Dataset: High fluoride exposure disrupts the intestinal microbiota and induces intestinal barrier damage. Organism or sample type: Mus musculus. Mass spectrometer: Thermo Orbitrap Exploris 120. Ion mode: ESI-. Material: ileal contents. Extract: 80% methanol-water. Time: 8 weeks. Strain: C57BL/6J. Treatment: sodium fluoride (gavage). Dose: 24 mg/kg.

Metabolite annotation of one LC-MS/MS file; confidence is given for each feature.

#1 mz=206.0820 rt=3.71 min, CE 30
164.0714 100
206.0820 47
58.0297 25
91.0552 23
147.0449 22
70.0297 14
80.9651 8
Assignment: Fragments: 164.0714 C9H10NO2-, 91.0552 C7H7-, 58.0297 C2H4NO-. [M-H]- of N-acetylphenylalanine (C11H13NO3); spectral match. O=C(C)NC(Cc1ccccc1)C(=O)O No standard was run, so an isomer is possible.

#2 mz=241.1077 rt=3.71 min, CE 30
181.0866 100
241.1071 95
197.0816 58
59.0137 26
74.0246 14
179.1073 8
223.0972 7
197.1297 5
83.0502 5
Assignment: Composition C12H17O5-; not identified further. Estimated probability 1.00.

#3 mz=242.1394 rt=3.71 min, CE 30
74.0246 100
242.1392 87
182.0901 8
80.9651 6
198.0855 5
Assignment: C12H20NO4-; most likely C12H21NO4 as [M-H]-. No structure assigned. Class: Carboxylic acids and derivatives. Estimated probability 0.97.

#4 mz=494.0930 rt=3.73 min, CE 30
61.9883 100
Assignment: Formula only (level 4): ion C21H20NO13-; adduct uncertain.

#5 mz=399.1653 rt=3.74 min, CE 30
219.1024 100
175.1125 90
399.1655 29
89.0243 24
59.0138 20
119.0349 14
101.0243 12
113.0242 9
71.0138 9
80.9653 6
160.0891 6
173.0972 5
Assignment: Level 3: C19H28O9 | [M-H]- | Hexose + or isomer | CC1=CC(=O)CC(C)(C)C1(O)C=CC(=O)COC1OC(CO)C(O)C(O)C1O

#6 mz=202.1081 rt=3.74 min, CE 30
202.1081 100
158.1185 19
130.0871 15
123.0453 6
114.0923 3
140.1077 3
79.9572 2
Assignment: C9H16NO4-; most likely C9H17NO4 as [M-H]-. No structure assigned. Class: Carboxylic acids and derivatives. Estimated probability 0.98.

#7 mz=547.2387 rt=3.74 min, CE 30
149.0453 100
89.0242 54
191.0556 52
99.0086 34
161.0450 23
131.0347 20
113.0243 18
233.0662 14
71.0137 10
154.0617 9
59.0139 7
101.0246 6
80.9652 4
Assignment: Composition C25H39O13-; not identified further. Estimated probability 1.00.

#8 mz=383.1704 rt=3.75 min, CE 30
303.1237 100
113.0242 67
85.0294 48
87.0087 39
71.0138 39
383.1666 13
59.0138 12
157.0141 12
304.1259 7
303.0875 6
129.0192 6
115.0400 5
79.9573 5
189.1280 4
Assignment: C19H27O8-; most likely C19H28O8 as [M-H]-. No structure assigned. Estimated probability 0.99.
